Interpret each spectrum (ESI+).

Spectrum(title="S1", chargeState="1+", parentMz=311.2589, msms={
    95.086: (100.0, "C7H11+"),
    109.101: (85.0, "C8H13+"),
    121.101: 83.4,
    81.070: (79.0, "C6H9+"),
    107.086: (65.0, "C8H11+"),
    69.070: (56.1, "C5H9+"),
    93.070: (54.8, "C7H9+"),
    83.086: (53.0, "C6H11+"),
    67.054: (50.7, "C5H7+"),
    293.247: (49.3, "C19H33O2+ (loss of H2O)"),
    123.081: 47.4,
    123.117: (45.9, "C9H15+"),
    135.117: (44.9, "C10H15+"),
    149.096: (41.1, "C10H13O+")
})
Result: Composition C19H35O3+; not identified further. Estimated probability 1.00. Elutes at 561 s.

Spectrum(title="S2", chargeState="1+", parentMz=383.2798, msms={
    271.154: (100.0, "C14H23O5+"),
    121.065: (96.4, "C8H9O+"),
    57.070: (83.9, "C4H9+"),
    89.060: 72.7,
    165.091: (54.5, "C10H13O2+"),
    133.086: 33.0,
    109.102: (31.6, "C8H13+"),
    95.086: (25.0, "C7H11+"),
    123.080: 21.9,
    81.070: (19.4, "C6H9+"),
    93.070: (19.2, "C7H9+"),
    121.101: 17.4,
    107.086: (15.1, "C8H11+"),
    209.117: (14.3, "C12H17O3+")
})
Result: Composition C22H39O5+; not identified further. Estimated probability 1.00. Elutes at 567 s.

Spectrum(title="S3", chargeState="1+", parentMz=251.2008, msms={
    251.201: (100.0, "precursor"),
    93.070: (98.1, "C7H9+"),
    107.086: (90.8, "C8H11+"),
    191.179: (77.1, "C14H23+ (loss of C2H4O2)"),
    95.086: (72.2, "C7H11+"),
    149.096: (66.1, "C10H13O+"),
    81.070: (65.2, "C6H9+"),
    121.101: 64.1,
    233.190: (51.9, "C16H25O+ (loss of H2O)"),
    57.070: (47.4, "C4H9+"),
    135.080: (47.4, "C9H11O+"),
    109.101: (45.7, "C8H13+"),
    67.054: (43.9, "C5H7+"),
    167.107: (41.5, "C10H15O2+ (loss of C6H12)")
})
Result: C16H27O2+; most likely C16H26O2 as [M+H]+. No structure assigned. Class: Fatty Acyls. Estimated probability 0.70. Elutes at 570 s.

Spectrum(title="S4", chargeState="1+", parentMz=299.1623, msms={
    199.073: (100.0, "C6H16O5P+"),
    57.070: (88.0, "C4H9+"),
    101.096: (64.1, "C6H13O+"),
    299.162: (46.9, "precursor"),
    83.086: (40.1, "C6H11+"),
    55.055: (36.5, "C4H7+"),
    143.010: (15.9, "C2H8O5P+"),
    98.984: (15.6, "H4O4P+"),
    253.196: 8.3,
    59.049: (6.5, "C3H7O+"),
    109.101: 5.1,
    125.000: 4.7,
    95.086: 4.6,
    73.065: 4.6
})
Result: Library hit: Bis(2-butoxyethyl) hydrogen phosphate; C12H27O6P; [M+H]+; CCCCOCCOP(=O)(O)OCCOCCCC. Elutes at 568 s.

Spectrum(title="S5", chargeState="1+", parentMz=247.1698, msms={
    247.169: (100.0, "precursor"),
    159.117: (15.5, "C12H15+ (loss of C4H8O2)"),
    145.101: (14.8, "C11H13+"),
    89.060: 12.9,
    57.070: (12.3, "C4H9+"),
    201.164: (12.0, "C15H21+ (loss of CH2O2)"),
    107.071: 10.4,
    71.086: (9.6, "C5H11+"),
    135.117: (8.2, "C10H15+"),
    119.086: (7.9, "C9H11+"),
    191.106: (7.2, "C12H15O2+ (loss of C4H8)"),
    95.086: (7.0, "C7H11+"),
    187.148: (7.0, "C14H19+ (loss of C2H4O2)"),
    189.164: (6.8, "C14H21+ (loss of C2H2O2)")
})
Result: Composition C16H23O2+; not identified further. Estimated probability 1.00. Elutes at 557 s.

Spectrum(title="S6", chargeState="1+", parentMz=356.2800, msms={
    227.128: (100.0, "C12H19O4+"),
    121.065: (50.1, "C8H9O+"),
    57.070: (49.7, "C4H9+"),
    165.091: (36.0, "C10H13O2+"),
    89.060: 27.7,
    88.040: 19.1,
    133.086: 12.5,
    109.102: (8.3, "C8H13+"),
    95.086: (6.6, "C7H11+"),
    123.117: (6.5, "C9H15+"),
    139.075: (5.5, "C8H11O2+"),
    93.070: (5.4, "C7H9+"),
    83.086: (5.3, "C6H11+"),
    321.242: (5.1, "C20H33O3+ (loss of H2O + NH3)")
})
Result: Composition C20H38NO4+; not identified further. Estimated probability 1.00. Elutes at 571 s.

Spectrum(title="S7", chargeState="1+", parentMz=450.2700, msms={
    99.044: (100.0, "C5H7O2+"),
    97.065: (98.3, "C6H9O+"),
    113.060: (76.6, "C6H9O2+"),
    95.086: (46.5, "C7H11+"),
    111.081: (45.5, "C7H11O+"),
    123.080: 44.9,
    101.060: (37.1, "C5H9O2+"),
    109.102: (36.6, "C8H13+"),
    57.034: (34.5, "C3H5O+"),
    55.054: (34.0, "C4H7+"),
    115.076: (30.4, "C6H11O2+"),
    71.049: (29.2, "C4H7O+"),
    81.070: (28.8, "C6H9+"),
    69.070: (27.8, "C5H9+")
})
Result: C21H40NO9+; most likely C21H36O9 as [M+NH4]+. No structure assigned. Estimated probability 0.97. Elutes at 535 s.

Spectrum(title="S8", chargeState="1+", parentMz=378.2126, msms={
    97.065: (100.0, "C6H9O+"),
    99.044: (86.0, "C5H7O2+"),
    57.034: (62.5, "C3H5O+"),
    111.081: (56.4, "C7H11O+"),
    113.060: (48.0, "C6H9O2+"),
    85.065: (44.8, "C5H9O+"),
    123.081: 41.1,
    95.086: (39.7, "C7H11+"),
    101.060: (39.2, "C5H9O2+"),
    55.054: (38.9, "C4H7+"),
    59.049: (38.4, "C3H7O+"),
    71.049: (36.7, "C4H7O+"),
    115.076: (36.4, "C6H11O2+"),
    141.091: (30.4, "C8H13O2+")
})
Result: Composition C17H32NO8+; not identified further. Estimated probability 0.91. Elutes at 548 s.
Chance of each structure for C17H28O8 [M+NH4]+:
- 0.23 C(OCC(COCC1CO1)(COCC1CO1)COCC1CO1)C1CO1
- 0.77 something else

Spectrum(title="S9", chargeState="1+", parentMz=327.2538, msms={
    69.070: (100.0, "C5H9+"),
    97.102: (82.7, "C7H13+"),
    155.107: (79.4, "C9H15O2+"),
    83.086: (55.4, "C6H11+"),
    263.237: (54.4, "C18H31O+ (loss of CH2O2 + H2O)"),
    291.232: (54.1, "C19H31O2+ (loss of 2 H2O)"),
    111.117: (45.2, "C8H15+"),
    109.101: (40.9, "C8H13+"),
    95.086: (40.0, "C7H11+"),
    137.096: (32.5, "C9H13O+"),
    121.101: 25.4,
    179.143: (24.1, "C12H19O+"),
    57.070: (23.9, "C4H9+"),
    123.117: (20.2, "C9H15+")
})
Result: Composition C19H35O4+; not identified further. Estimated probability 1.00. Elutes at 536 s.

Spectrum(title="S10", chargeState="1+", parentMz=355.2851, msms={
    109.101: (100.0, "C8H13+"),
    95.086: (42.2, "C7H11+"),
    151.148: (36.7, "C11H19+"),
    123.117: (36.2, "C9H15+"),
    83.086: (31.4, "C6H11+"),
    199.073: 29.0,
    57.070: (28.6, "C4H9+"),
    69.070: (27.1, "C5H9+"),
    81.070: (21.2, "C6H9+"),
    337.274: (20.3, "C21H37O3+ (loss of H2O)"),
    291.268: (17.0, "C20H35O+ (loss of CH2O2 + H2O)"),
    149.132: (16.7, "C11H17+"),
    137.132: (16.6, "C10H17+"),
    121.101: 15.8
})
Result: Composition C21H39O4+; not identified further. Estimated probability 0.99. Elutes at 565 s.

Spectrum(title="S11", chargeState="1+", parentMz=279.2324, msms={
    279.232: (100.0, "precursor"),
    137.096: (66.0, "C9H13O+"),
    109.101: (39.5, "C8H13+"),
    223.076: 22.8,
    121.101: 22.1,
    95.086: (22.1, "C7H11+"),
    69.070: (17.3, "C5H9+"),
    139.112: (16.3, "C9H15O+"),
    149.133: (15.3, "C11H17+"),
    261.222: (15.0, "C18H29O+ (loss of H2O)"),
    251.070: 14.3,
    123.117: (13.9, "C9H15+"),
    151.112: (13.2, "C10H15O+"),
    81.070: (12.2, "C6H9+")
})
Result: Composition C18H31O2+; not identified further. Estimated probability 0.99. Elutes at 546 s.

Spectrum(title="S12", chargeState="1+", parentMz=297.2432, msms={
    279.232: (100.0, "C18H31O2+ (loss of H2O)"),
    109.101: (65.9, "C8H13+"),
    137.096: (33.3, "C9H13O+"),
    95.086: (32.5, "C7H11+"),
    149.133: (28.9, "C11H17+"),
    123.117: (27.8, "C9H15+"),
    69.070: (26.2, "C5H9+"),
    121.101: 24.3,
    261.221: (21.0, "C18H29O+ (loss of 2 H2O)"),
    233.227: (18.9, "C17H29+ (loss of CH2O2 + H2O)"),
    139.111: (17.4, "C9H15O+"),
    297.242: (17.3, "precursor"),
    107.086: (16.7, "C8H11+"),
    195.138: (16.6, "C12H19O2+")
})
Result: Composition C18H33O3+; not identified further. Estimated probability 1.00. Elutes at 558 s.

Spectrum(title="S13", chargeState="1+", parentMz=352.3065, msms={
    89.060: 100.0,
    335.280: (44.8, "C18H39O5+ (loss of NH3)"),
    133.086: 37.9,
    195.123: (36.2, "C8H19O5+"),
    85.101: (25.8, "C6H13+"),
    71.086: (24.6, "C5H11+"),
    57.070: (21.4, "C4H9+"),
    177.112: 9.0,
    107.071: (6.8, "C4H11O3+"),
    151.097: (5.1, "C6H15O4+"),
    229.216: 4.3,
    73.065: 3.4,
    83.086: 3.4,
    99.117: 2.4
})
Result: C18H42NO5+; most likely C18H38O5 as [M+NH4]+. No structure assigned. Estimated probability 0.98. Elutes at 559 s.
Chance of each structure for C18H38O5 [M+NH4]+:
- 0.37 2-[2-[2-(2-decoxyethoxy)ethoxy]ethoxy]ethanol, CCCCCCCCCCOCCOCCOCCOCCO
- 0.05 2-[2-[2-[2-(8-methylnonoxy)ethoxy]ethoxy]ethoxy]ethanol, CC(C)CCCCCCCOCCOCCOCCOCCO
- 0.58 something else

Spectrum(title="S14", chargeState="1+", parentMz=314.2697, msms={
    279.232: (100.0, "C18H31O2+ (loss of H2O + NH3)"),
    109.101: (60.2, "C8H13+"),
    297.242: (55.3, "C18H33O3+ (loss of NH3)"),
    95.086: (24.0, "C7H11+"),
    233.227: (21.2, "C17H29+ (loss of CH7NO3)"),
    123.117: (20.4, "C9H15+"),
    149.133: (20.2, "C11H17+"),
    121.101: 19.4,
    137.096: (19.1, "C9H13O+"),
    261.221: (18.0, "C18H29O+ (loss of 2 H2O + NH3)"),
    69.070: (17.7, "C5H9+"),
    81.070: (17.0, "C6H9+"),
    135.117: (14.7, "C10H15+"),
    83.086: (12.7, "C6H11+")
})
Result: C18H36NO3+; most likely C18H32O3 as [M+NH4]+. No structure assigned. Estimated probability 0.98. Elutes at 552 s.

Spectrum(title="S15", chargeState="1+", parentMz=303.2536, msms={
    57.070: (100.0, "C4H9+"),
    71.086: (86.7, "C5H11+"),
    285.243: (82.1, "C17H33O3+ (loss of H2O)"),
    95.086: (80.7, "C7H11+"),
    85.101: (57.7, "C6H13+"),
    109.101: (52.0, "C8H13+"),
    211.206: (49.1, "C14H27O+ (loss of C3H8O3)"),
    81.070: (46.1, "C6H9+"),
    69.070: (31.7, "C5H9+"),
    123.117: (25.9, "C9H15+"),
    97.102: (23.1, "C7H13+"),
    67.054: (21.7, "C5H7+"),
    83.086: (21.3, "C6H11+"),
    285.185: 19.4
})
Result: MG 14:0, C17H34O4, [M+H]+ (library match). Elutes at 530 s.

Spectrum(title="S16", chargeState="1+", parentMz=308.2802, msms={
    89.060: 100.0,
    151.097: (79.2, "C6H15O4+"),
    291.253: (27.2, "C16H35O4+ (loss of NH3)"),
    85.101: (26.3, "C6H13+"),
    71.086: (25.7, "C5H11+"),
    57.070: (24.6, "C4H9+"),
    133.086: 24.6,
    98.985: 12.8,
    107.070: (5.5, "C4H11O3+"),
    83.086: (4.2, "C6H11+"),
    290.216: 4.0,
    262.217: 4.0,
    95.086: 3.1,
    69.070: 3.0
})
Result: C16H38NO4+; most likely C16H34O4 as [M+NH4]+. No structure assigned. Class: Organooxygen compounds. Estimated probability 0.95. Elutes at 563 s.
Chance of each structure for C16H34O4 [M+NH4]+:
- 0.49 2-[2-(2-decoxyethoxy)ethoxy]ethanol, CCCCCCCCCCOCCOCCOCCO
- 0.14 2-[2-[2-(8-methylnonoxy)ethoxy]ethoxy]ethanol, CC(C)CCCCCCCOCCOCCOCCO
- 0.06 2-[2-[2-(3-methylnonoxy)ethoxy]ethoxy]ethanol, CCCCCCC(C)CCOCCOCCOCCO
- 0.04 2-[2-[2-(7-methylnonoxy)ethoxy]ethoxy]ethanol, CCC(C)CCCCCCOCCOCCOCCO
- 0.27 something else

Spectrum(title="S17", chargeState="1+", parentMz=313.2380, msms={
    277.216: (100.0, "C18H29O2+ (loss of 2 H2O)"),
    249.221: (21.3, "C17H29O+ (loss of CH2O2 + H2O)"),
    95.086: (17.7, "C7H11+"),
    109.101: (16.5, "C8H13+"),
    295.227: (15.5, "C18H31O3+ (loss of H2O)"),
    81.070: (12.2, "C6H9+"),
    121.101: 11.5,
    57.070: (11.2, "C4H9+"),
    69.070: (10.1, "C5H9+"),
    231.211: (8.9, "C17H27+ (loss of CH6O4)"),
    83.086: (8.7, "C6H11+"),
    133.101: (8.6, "C10H13+"),
    135.117: (8.2, "C10H15+"),
    107.086: (7.7, "C8H11+")
})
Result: Composition C18H33O4+; not identified further. Estimated probability 1.00. Elutes at 534 s.

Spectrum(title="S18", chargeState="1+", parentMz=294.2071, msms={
    221.117: (100.0, "C13H17O3+ (loss of C4H11N)"),
    203.107: 35.6,
    161.096: (28.1, "C11H13O+"),
    57.070: (24.8, "C4H9+"),
    165.055: (12.6, "C9H9O3+"),
    276.205: 8.7,
    123.080: 8.6,
    124.084: 7.2,
    175.112: (6.8, "C12H15O+"),
    179.107: (6.2, "C11H15O2+"),
    277.181: 6.2,
    95.086: (5.1, "C7H11+"),
    109.102: (4.4, "C8H13+"),
    81.070: (4.1, "C6H9+")
})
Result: Composition C17H28NO3+; not identified further. Estimated probability 1.00. Elutes at 562 s.

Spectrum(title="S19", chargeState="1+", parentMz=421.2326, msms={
    421.232: (100.0, "precursor"),
    321.144: (25.2, "C12H27NaO6P+"),
    146.982: (24.8, "C2H5NaO4P+"),
    221.055: (8.9, "C6H15NaO5P+"),
    203.044: (4.9, "C6H13NaO4P+"),
    109.102: (2.3, "C8H13+"),
    123.080: 2.1,
    95.086: (1.9, "C7H11+"),
    97.065: (1.9, "C6H9O+"),
    121.101: 1.8,
    81.070: (1.7, "C6H9+"),
    107.086: (1.6, "C8H11+"),
    141.089: (1.5, "C6H14NaO2+"),
    69.070: (1.5, "C5H9+")
})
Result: C18H39NaO7P+; most likely C18H39O7P as [M+Na]+. No structure assigned. Class: Organic phosphoric acids and derivatives. Estimated probability 0.95. Elutes at 569 s.
Chance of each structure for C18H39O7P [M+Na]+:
- 0.16 Tri(butoxyethyl)phosphate, CCCCOCCOP(=O)(OCCOCCCC)OCCOCCCC
- 0.84 something else

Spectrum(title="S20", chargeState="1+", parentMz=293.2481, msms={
    95.086: (100.0, "C7H11+"),
    121.101: 89.4,
    81.070: (89.3, "C6H9+"),
    107.086: (75.0, "C8H11+"),
    109.101: (68.4, "C8H13+"),
    93.070: (66.1, "C7H9+"),
    293.247: (63.5, "precursor"),
    149.096: (58.8, "C10H13O+"),
    123.081: 57.3,
    135.117: (54.6, "C10H15+"),
    261.221: (54.5, "C18H29O+ (loss of CH4O)"),
    67.054: (53.4, "C5H7+"),
    219.211: (45.6, "C16H27+ (loss of C3H6O2)"),
    69.070: (42.4, "C5H9+")
})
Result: Composition C19H33O2+; not identified further. Estimated probability 1.00. Elutes at 557 s.

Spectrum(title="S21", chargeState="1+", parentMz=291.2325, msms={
    291.232: (100.0, "precursor"),
    71.086: (51.1, "C5H11+"),
    121.101: 50.6,
    89.060: 46.2,
    85.101: (44.5, "C6H13+"),
    99.044: (44.3, "C5H7O2+"),
    273.185: 43.9,
    109.101: (43.6, "C8H13+"),
    57.070: (42.9, "C4H9+"),
    95.086: (40.5, "C7H11+"),
    107.086: (37.8, "C8H11+"),
    81.070: (33.4, "C6H9+"),
    135.117: (33.2, "C10H15+"),
    93.070: (29.0, "C7H9+")
})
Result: Composition C19H31O2+; not identified further. Estimated probability 0.99. Elutes at 537 s.

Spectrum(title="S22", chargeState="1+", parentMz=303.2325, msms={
    303.232: (100.0, "precursor"),
    175.112: (14.5, "C12H15O+"),
    95.086: (12.6, "C7H11+"),
    109.101: (10.9, "C8H13+"),
    285.221: (10.1, "C20H29O+ (loss of H2O)"),
    149.096: (9.0, "C10H13O+"),
    121.101: 9.0,
    107.086: (8.4, "C8H11+"),
    81.070: (7.2, "C6H9+"),
    285.185: 7.1,
    69.070: (7.0, "C5H9+"),
    123.081: 5.9,
    93.070: (5.8, "C7H9+"),
    133.101: (5.7, "C10H13+")
})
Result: Composition C20H31O2+; not identified further. Estimated probability 1.00. Elutes at 554 s.

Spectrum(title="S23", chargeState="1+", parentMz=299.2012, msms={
    299.199: (100.0, "precursor"),
    73.065: (97.2, "C4H9O+"),
    249.185: (83.2, "C16H25O2+ (loss of C4H2)"),
    267.173: 44.6,
    243.138: (20.5, "C16H19O2+ (loss of C4H8)"),
    109.102: (17.9, "C8H13+"),
    95.086: (17.6, "C7H11+"),
    221.190: 17.5,
    203.179: (15.6, "C15H23+ (loss of C5H4O2)"),
    83.086: (14.0, "C6H11+"),
    133.101: (13.8, "C10H13+"),
    121.101: 13.7,
    81.070: (13.3, "C6H9+"),
    107.086: (13.1, "C8H11+")
})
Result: Composition C20H27O2+; not identified further. Estimated probability 0.99. Elutes at 561 s.

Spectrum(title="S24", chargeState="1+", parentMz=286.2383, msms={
    251.201: (100.0, "C16H27O2+ (loss of H2O + NH3)"),
    269.211: (65.6, "C16H29O3+ (loss of NH3)"),
    141.127: (47.2, "C9H17O+"),
    57.070: (25.9, "C4H9+"),
    71.086: (21.6, "C5H11+"),
    233.190: (20.7, "C16H25O+ (loss of 2 H2O + NH3)"),
    127.112: (12.6, "C8H15O+"),
    215.179: (12.2, "C16H23+ (loss of H9NO3)"),
    81.070: (11.5, "C6H9+"),
    123.117: (10.0, "C9H15+"),
    135.080: (9.6, "C9H11O+"),
    107.086: (8.3, "C8H11+"),
    93.070: (6.9, "C7H9+"),
    121.101: 6.5
})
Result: Composition C16H32NO3+; not identified further. Estimated probability 1.00. Elutes at 548 s.

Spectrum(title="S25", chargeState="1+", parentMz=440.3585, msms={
    59.049: (100.0, "C3H7O+"),
    173.154: (26.0, "C10H21O2+"),
    115.112: (21.6, "C7H15O+"),
    117.091: (11.6, "C6H13O2+"),
    57.070: (10.3, "C4H9+"),
    423.330: (5.2, "C22H47O7+ (loss of NH3)"),
    123.081: 4.3,
    97.065: 3.5,
    231.196: 3.4,
    107.086: 3.4,
    95.086: 3.3,
    109.101: 3.3,
    121.101: 3.2,
    163.075: 3.2
})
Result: C22H50NO7+; most likely C22H46O7 as [M+NH4]+. No structure assigned. Estimated probability 0.95. Elutes at 533 s.
Chance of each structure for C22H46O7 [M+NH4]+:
- 0.44 CCCCOCC(C)OCC(C)OCC(C)OCC(C)OCC(C)OCC(C)O
- 0.14 CCCCOC(C)COC(C)COC(C)COC(C)COC(C)COC(C)CO
- 0.05 CC(C)COC(C)COC(C)COC(C)COC(C)COC(C)COC(C)CO
- 0.37 something else

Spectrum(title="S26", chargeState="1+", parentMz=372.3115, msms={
    109.101: (100.0, "C8H13+"),
    151.148: (47.4, "C11H19+"),
    95.086: (39.4, "C7H11+"),
    123.117: (39.2, "C9H15+"),
    337.274: (28.9, "C21H37O3+ (loss of H2O + NH3)"),
    83.086: (25.4, "C6H11+"),
    69.070: (23.9, "C5H9+"),
    291.268: (22.4, "C20H35O+ (loss of CH7NO3)"),
    309.279: (20.7, "C20H37O2+ (loss of CH5NO2)"),
    355.285: (19.3, "C21H39O4+ (loss of NH3)"),
    149.133: (19.3, "C11H17+"),
    81.070: (18.3, "C6H9+"),
    121.101: 17.3,
    137.132: (16.9, "C10H17+")
})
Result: C21H42NO4+; most likely C21H38O4 as [M+NH4]+. No structure assigned. Estimated probability 0.99. Elutes at 563 s.

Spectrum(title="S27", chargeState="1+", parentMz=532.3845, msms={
    89.060: 100.0,
    133.086: 60.6,
    57.070: (58.4, "C4H9+"),
    97.065: (37.5, "C6H9O+"),
    121.065: (37.0, "C8H9O+"),
    515.357: (35.8, "C28H51O8+ (loss of NH3)"),
    403.233: (34.9, "C20H35O8+"),
    95.086: (34.7, "C7H11+"),
    277.217: (33.1, "C18H29O2+"),
    123.081: 33.0,
    165.091: (31.5, "C10H13O2+"),
    233.190: (30.3, "C16H25O+"),
    99.044: (28.9, "C5H7O2+"),
    109.101: (26.3, "C8H13+")
})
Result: Composition C28H54NO8+; not identified further. Estimated probability 0.90. Elutes at 566 s.
Chance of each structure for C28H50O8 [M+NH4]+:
- 0.14 CCCCCCCCc1ccc(OCCOCCOCCOCCOCCOCCOCCO)cc1
- 0.13 CC(C)(C)CC(C)(C)c1ccc(OCCOCCOCCOCCOCCOCCOCCO)cc1
- 0.73 something else

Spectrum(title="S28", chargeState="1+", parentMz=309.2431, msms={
    193.122: (100.0, "C12H17O2+"),
    69.070: (18.6, "C5H9+"),
    291.232: (17.9, "C19H31O2+ (loss of H2O)"),
    109.101: (16.9, "C8H13+"),
    309.243: (15.4, "precursor"),
    95.086: (14.6, "C7H11+"),
    81.070: (12.8, "C6H9+"),
    71.086: (11.1, "C5H11+"),
    83.086: (11.1, "C6H11+"),
    123.081: 11.0,
    121.101: 10.8,
    291.196: 10.6,
    97.101: (10.6, "C7H13+"),
    99.081: (10.5, "C6H11O+")
})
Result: Composition C19H33O3+; not identified further. Estimated probability 1.00. Elutes at 541 s.

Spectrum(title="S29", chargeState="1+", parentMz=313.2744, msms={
    313.273: (100.0, "precursor"),
    57.070: (43.7, "C4H9+"),
    95.086: (39.0, "C7H11+"),
    71.086: (32.3, "C5H11+"),
    109.101: (31.0, "C8H13+"),
    81.070: (23.7, "C6H9+"),
    69.070: (23.4, "C5H9+"),
    83.086: (21.8, "C6H11+"),
    85.101: (16.6, "C6H13+"),
    263.201: 16.6,
    123.117: (16.2, "C9H15+"),
    281.212: 16.0,
    121.101: 15.6,
    67.054: (14.4, "C5H7+")
})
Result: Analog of FA 18:1; mass difference +30.0106, +CH2O. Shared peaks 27, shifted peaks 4. Ion C19H37O3+, neutral C19H36O3. The formula is firmer than the structure. Elutes at 568 s.

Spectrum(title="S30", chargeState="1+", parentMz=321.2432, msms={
    303.232: (100.0, "C20H31O2+ (loss of H2O)"),
    149.132: (88.7, "C11H17+"),
    109.101: (69.2, "C8H13+"),
    123.117: (48.5, "C9H15+"),
    107.086: (46.7, "C8H11+"),
    95.086: (40.2, "C7H11+"),
    285.221: (37.4, "C20H29O+ (loss of 2 H2O)"),
    321.243: (36.2, "precursor"),
    219.138: (35.3, "C14H19O2+"),
    121.101: 33.6,
    135.117: (24.8, "C10H15+"),
    81.070: (24.4, "C6H9+"),
    147.117: (23.9, "C11H15+"),
    93.070: (21.8, "C7H9+")
})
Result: C20H33O3+; most likely C20H32O3 as [M+H]+. No structure assigned. Estimated probability 0.83. Elutes at 545 s.

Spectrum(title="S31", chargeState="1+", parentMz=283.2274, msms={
    141.127: (100.0, "C9H17O+"),
    71.086: (67.7, "C5H11+"),
    251.201: (67.0, "C16H27O2+ (loss of CH4O)"),
    57.070: (62.0, "C4H9+"),
    81.070: (41.4, "C6H9+"),
    109.101: (30.8, "C8H13+"),
    95.086: (30.0, "C7H11+"),
    123.117: (29.9, "C9H15+"),
    265.216: (27.0, "C17H29O2+ (loss of H2O)"),
    123.081: 20.7,
    283.229: (19.8, "precursor"),
    67.054: (19.8, "C5H7+"),
    121.101: 19.5,
    223.206: (19.4, "C15H27O+ (loss of C2H4O2)")
})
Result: Composition C17H31O3+; not identified further. Estimated probability 0.96. Elutes at 545 s.

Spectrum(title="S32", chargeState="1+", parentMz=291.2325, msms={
    89.060: 100.0,
    151.097: 33.3,
    71.086: (32.2, "C5H11+"),
    57.070: (31.1, "C4H9+"),
    85.101: (29.4, "C6H13+"),
    133.086: 16.8,
    291.232: (8.7, "precursor"),
    233.154: (5.8, "C15H21O2+ (loss of C4H10)"),
    107.071: 5.4,
    175.112: 4.0,
    83.086: 3.6,
    109.101: 3.5,
    95.086: 3.2,
    263.237: 3.0
})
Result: Composition C19H31O2+; not identified further. Estimated probability 0.99. Elutes at 559 s.

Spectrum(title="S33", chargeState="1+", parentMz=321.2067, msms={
    321.207: (100.0, "precursor"),
    219.138: (75.0, "C14H19O2+"),
    191.143: (30.8, "C13H19O+"),
    97.029: (23.8, "C5H5O2+"),
    289.180: (11.7, "C18H25O3+ (loss of CH4O)"),
    95.086: (7.3, "C7H11+"),
    129.055: (6.5, "C6H9O3+"),
    109.101: (6.4, "C8H13+"),
    303.232: 5.6,
    163.112: (5.4, "C11H15O+"),
    121.101: 5.3,
    123.081: 4.5,
    135.117: (4.5, "C10H15+"),
    81.070: (4.4, "C6H9+")
})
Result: C19H29O4+; most likely C19H28O4 as [M+H]+. No structure assigned. Estimated probability 0.72. Elutes at 536 s.

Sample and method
Source given for the study: environmental samples
Acquired on: Q Exactive
Extract: solid phase extraction (PPL)
Material: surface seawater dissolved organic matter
Method: positive mode, MS2 DDA, Q Exactive
Setting: pier surface seawater
Title: DOM Inter-Lab LC-MS/MS study - SIO DOM sample
Keywords: DOM, LC-MS/MS, Inter-Lab comparison
